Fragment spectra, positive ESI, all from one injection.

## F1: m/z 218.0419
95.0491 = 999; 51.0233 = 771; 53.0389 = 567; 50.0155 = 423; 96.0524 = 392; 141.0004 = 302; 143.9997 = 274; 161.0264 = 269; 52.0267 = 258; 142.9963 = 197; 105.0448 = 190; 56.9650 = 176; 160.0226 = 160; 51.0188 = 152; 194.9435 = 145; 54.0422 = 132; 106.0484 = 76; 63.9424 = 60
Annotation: Likely formula C9H9NO4 ([M+Na]+, ion C9H9NNaO4+). This ion alone may not settle the call. RT = 3.9 min

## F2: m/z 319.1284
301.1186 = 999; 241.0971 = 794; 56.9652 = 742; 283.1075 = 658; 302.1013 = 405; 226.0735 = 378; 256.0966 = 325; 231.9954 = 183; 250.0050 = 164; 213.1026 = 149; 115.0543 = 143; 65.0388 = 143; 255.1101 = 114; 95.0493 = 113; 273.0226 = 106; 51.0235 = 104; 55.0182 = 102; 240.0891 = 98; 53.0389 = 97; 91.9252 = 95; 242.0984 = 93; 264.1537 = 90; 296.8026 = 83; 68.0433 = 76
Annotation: Main product ions: 302.1013 C16H16NO5+, 301.1186 C16H17N2O4+, 283.1075 C16H15N2O3+, 241.0971 C14H13N2O2+. Likely formula C16H18N2O5 ([M+H]+, ion C16H19N2O5+). RT = 6.4 min.
Candidates for C16H18N2O5 [M+H]+, with the chance of each: C=CC1=C(C)C(=O)NC1(O)C=C1NC(=O)C(CCC(=O)O)=C1C, p=7%; C=CC1=C(C)C(O)(C=C2NC(=O)C(CCC(=O)O)=C2C)NC1=O, p=4%; not listed, p=89%

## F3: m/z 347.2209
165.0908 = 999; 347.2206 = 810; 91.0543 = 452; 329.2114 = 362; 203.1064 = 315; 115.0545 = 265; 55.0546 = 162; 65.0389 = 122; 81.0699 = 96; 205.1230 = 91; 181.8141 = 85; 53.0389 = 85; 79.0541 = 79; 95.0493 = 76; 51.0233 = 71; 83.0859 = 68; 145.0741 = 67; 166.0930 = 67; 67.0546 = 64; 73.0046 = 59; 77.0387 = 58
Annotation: Peaks explained: 329.2114 C21H29O3+, 203.1064 C13H15O2+, 165.0908 C10H13O2+, 115.0545 C9H7+, 91.0543 C7H7+, 55.0546 C4H7+. Likely formula C21H30O4 ([M+H]+, ion C21H31O4+). RT = 9.1 min.
Candidates for C21H30O4 [M+H]+, with the chance of each: Cc1c(C)c2c(c(C)c1O)C=CC(C)(CCCC(C)CCC(=O)O)O2 (in silico), p=11%; CC(=O)Oc1c(C)c(C)c2c(c1C)CCC(C)(CCCC1(C)CO1)O2, p=7%; CCOC(=O)C(C)=CCCC1(C)CCc2c(C)c(O)c(C)c(C)c2O1, p=6%; not listed, p=76%

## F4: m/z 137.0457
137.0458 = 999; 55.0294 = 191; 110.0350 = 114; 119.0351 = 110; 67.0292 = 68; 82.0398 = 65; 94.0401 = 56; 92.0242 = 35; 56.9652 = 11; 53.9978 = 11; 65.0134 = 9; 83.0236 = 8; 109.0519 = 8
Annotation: Main product ions: 119.0351 C5H3N4+, 110.0350 C4H4N3O+, 67.0292 C3H3N2+, 55.0294 C2H3N2+. Likely formula C5H4N4O ([M+H]+, ion C5H5N4O+). RT = 1.7 min.
Candidates for C5H4N4O [M+H]+, with the chance of each: Hypoxanthine, Oc1ncnc2nc[nH]c12, p=28%; Allopurinol, Oc1ncnc2n[nH]cc12, p=18%; 8H-purin-2-ol, Oc1ncc2c(n1)=NCN=2, p=14%; 3,4-dihydroimidazo[4,5-b]pyrazin-5-one, O=c1cnc2nc[nH]c2[nH]1, p=6%; 1H-imidazo[4,5-d][1,2,6]oxadiazepine, C1=NOC=Nc2nc[nH]c21, p=4%; not listed, p=30%

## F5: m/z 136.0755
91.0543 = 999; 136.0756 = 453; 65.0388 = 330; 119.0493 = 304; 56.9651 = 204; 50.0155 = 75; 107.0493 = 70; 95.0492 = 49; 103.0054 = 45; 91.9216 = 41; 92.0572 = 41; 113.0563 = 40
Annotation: Ion formula C8H10NO+; adduct and structure open. Likely class: Phenols. RT = 2.0 min

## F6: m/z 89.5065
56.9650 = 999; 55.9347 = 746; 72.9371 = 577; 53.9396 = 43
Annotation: Unknown. RT = 9.4 min

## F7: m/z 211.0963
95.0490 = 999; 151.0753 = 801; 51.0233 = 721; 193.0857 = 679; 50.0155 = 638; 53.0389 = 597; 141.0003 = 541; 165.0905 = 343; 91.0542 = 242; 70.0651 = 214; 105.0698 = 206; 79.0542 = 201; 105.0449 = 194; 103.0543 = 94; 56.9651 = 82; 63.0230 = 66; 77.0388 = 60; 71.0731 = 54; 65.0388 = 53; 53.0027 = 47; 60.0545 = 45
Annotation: Peaks explained: 193.0857 C11H13O3+, 165.0905 C10H13O2+, 151.0753 C9H11O2+, 95.0490 C6H7O+, 53.0389 C4H5+, 51.0233 C4H3+. Formula C11H14O4 ([M+H]+), rings plus double bonds: 5. No structure assigned. RT = 8.3 min

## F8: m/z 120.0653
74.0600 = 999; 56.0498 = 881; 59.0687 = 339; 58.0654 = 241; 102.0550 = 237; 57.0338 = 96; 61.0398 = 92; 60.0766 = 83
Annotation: Main product ions: 74.0600 C3H8NO+, 56.0498 C3H6N+. Likely formula C4H9NO3 ([M+H]+, ion C4H10NO3+). Likely class: Carboxylic acids and derivatives. RT = 1.3 min.
Candidates for C4H9NO3 [M+H]+, with the chance of each: threonine, CC(O)C(N)C(=O)O, p=16%; not listed, p=84%

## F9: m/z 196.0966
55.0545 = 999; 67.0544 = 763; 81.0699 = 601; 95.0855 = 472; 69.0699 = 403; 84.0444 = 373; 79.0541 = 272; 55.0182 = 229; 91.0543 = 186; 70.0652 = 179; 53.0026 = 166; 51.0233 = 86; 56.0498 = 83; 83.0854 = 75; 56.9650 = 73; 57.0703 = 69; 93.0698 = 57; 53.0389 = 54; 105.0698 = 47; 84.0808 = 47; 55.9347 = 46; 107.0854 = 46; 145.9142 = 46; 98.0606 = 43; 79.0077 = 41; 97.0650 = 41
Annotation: Peaks explained: 67.0544 C5H7+, 55.0545 C4H7+. Likely formula C10H13NO3 ([M+H]+, ion C10H14NO3+). RT = 4.2 min.
Candidates for C10H13NO3 [M+H]+, with the chance of each: Tyrosine methyl ester, COC(=O)C(N)Cc1ccc(O)cc1, p=12%; not listed, p=88%

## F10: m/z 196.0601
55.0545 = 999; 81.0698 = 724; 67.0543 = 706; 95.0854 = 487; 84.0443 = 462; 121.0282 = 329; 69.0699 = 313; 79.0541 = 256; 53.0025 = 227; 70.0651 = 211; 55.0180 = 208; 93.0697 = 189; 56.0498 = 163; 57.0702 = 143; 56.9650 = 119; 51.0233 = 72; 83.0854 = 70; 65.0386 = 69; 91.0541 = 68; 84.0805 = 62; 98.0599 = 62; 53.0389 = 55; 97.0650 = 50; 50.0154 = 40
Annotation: Likely formula C9H9NO4 ([M+H]+, ion C9H10NO4+). RT = 3.9 min

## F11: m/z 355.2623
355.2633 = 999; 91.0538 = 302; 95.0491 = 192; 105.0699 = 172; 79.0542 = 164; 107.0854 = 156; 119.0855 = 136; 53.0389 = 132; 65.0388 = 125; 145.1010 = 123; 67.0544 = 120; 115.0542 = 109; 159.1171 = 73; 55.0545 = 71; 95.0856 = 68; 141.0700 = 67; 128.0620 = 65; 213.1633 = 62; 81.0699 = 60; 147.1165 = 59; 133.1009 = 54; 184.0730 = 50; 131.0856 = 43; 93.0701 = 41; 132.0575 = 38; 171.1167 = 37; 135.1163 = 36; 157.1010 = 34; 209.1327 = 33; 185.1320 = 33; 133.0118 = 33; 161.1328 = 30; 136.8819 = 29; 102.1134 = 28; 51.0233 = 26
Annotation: Assigned ions: 105.0699 C8H9+, 95.0491 C6H7O+, 91.0538 C7H7+. Ion formula C24H35O2+; adduct and structure open. RT = 9.9 min

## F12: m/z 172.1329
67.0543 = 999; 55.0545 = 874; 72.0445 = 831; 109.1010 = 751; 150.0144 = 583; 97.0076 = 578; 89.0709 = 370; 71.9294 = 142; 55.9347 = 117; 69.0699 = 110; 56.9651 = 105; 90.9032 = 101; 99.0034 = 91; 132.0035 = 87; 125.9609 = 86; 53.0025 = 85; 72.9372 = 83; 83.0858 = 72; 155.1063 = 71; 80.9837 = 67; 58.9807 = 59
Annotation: Fragments: 109.1010 C8H13+, 72.0445 C3H6NO+, 69.0699 C5H9+, 67.0543 C5H7+, 55.0545 C4H7+, 53.0025 C3HO+. Ion formula C9H18NO2+; adduct and structure open. RT = 6.1 min

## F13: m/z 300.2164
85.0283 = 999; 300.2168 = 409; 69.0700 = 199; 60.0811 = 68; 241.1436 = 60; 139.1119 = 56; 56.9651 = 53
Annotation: Fragment formulas: 85.0283 C4H5O2+, 69.0700 C5H9+, 60.0811 C3H10N+. [M+H]+ of CAR 9:1, C16H29NO4 (rule-based lipid annotation). RT = 8.0 min

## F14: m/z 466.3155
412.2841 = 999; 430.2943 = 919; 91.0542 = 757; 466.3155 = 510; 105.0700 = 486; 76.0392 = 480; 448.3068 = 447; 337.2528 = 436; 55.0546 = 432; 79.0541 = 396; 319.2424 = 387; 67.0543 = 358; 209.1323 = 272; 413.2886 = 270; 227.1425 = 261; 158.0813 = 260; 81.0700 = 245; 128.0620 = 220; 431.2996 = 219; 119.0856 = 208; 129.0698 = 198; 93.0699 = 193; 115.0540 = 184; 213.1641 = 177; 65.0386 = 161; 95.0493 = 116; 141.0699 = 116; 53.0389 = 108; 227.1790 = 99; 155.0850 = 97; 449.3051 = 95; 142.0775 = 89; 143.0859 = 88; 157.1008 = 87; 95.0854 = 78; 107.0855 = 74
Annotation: Neutral losses: H4O2 (two waters) to 430.2943. [M+H]+ of C26H43NO6. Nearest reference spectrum glycocholic acid, CC(CCC(=O)NCC(=O)O)C1CCC2C3C(O)CC4CC(O)CCC4(C)C3CC(O)C12C; the fit is partial, so an isomer is as likely. RT = 8.9 min

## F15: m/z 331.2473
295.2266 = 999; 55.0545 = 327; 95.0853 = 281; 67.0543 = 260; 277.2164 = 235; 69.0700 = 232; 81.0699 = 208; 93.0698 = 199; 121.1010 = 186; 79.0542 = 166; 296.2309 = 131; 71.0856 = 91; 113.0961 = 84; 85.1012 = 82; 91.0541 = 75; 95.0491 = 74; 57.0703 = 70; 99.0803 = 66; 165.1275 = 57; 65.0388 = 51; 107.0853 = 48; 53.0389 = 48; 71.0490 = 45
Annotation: Peaks explained: 295.2266 C18H31O3+, 95.0853 C7H11+, 67.0543 C5H7+, 55.0545 C4H7+. Likely formula C18H34O5 ([M+H]+, ion C18H35O5+). RT = 9.4 min

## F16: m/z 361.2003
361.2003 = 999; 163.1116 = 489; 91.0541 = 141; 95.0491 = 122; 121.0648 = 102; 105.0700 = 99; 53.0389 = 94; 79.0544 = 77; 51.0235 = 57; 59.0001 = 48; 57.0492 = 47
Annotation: Main product ions: 163.1116 C11H15O+, 121.0648 C8H9O+, 95.0491 C6H7O+, 91.0541 C7H7+. Ion formula C21H29O5+; adduct and structure open. RT = 8.0 min

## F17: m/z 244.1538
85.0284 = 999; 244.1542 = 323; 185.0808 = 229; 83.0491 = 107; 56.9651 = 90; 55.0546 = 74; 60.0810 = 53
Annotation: Fragments: 185.0808 C9H13O4+, 85.0284 C4H5O2+, 83.0491 C5H7O+. Ion formula C12H22NO4+; adduct and structure open. RT = 4.9 min

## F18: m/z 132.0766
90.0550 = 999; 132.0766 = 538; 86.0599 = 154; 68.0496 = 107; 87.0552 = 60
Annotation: Peaks explained: 90.0550 C3H8NO2+, 87.0552 C3H7N2O+. [M+H]+, C4H9N3O2, CN(CC(=O)O)C(=N)N, Creatine [level 2]. RT = 1.3 min

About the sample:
Organism: Homo sapiens
Instrument: Q Exactive
Study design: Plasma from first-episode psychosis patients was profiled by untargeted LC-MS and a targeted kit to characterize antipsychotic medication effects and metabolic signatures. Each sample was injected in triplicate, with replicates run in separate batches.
Clinical group: first episode psychosis
Material: plasma
Data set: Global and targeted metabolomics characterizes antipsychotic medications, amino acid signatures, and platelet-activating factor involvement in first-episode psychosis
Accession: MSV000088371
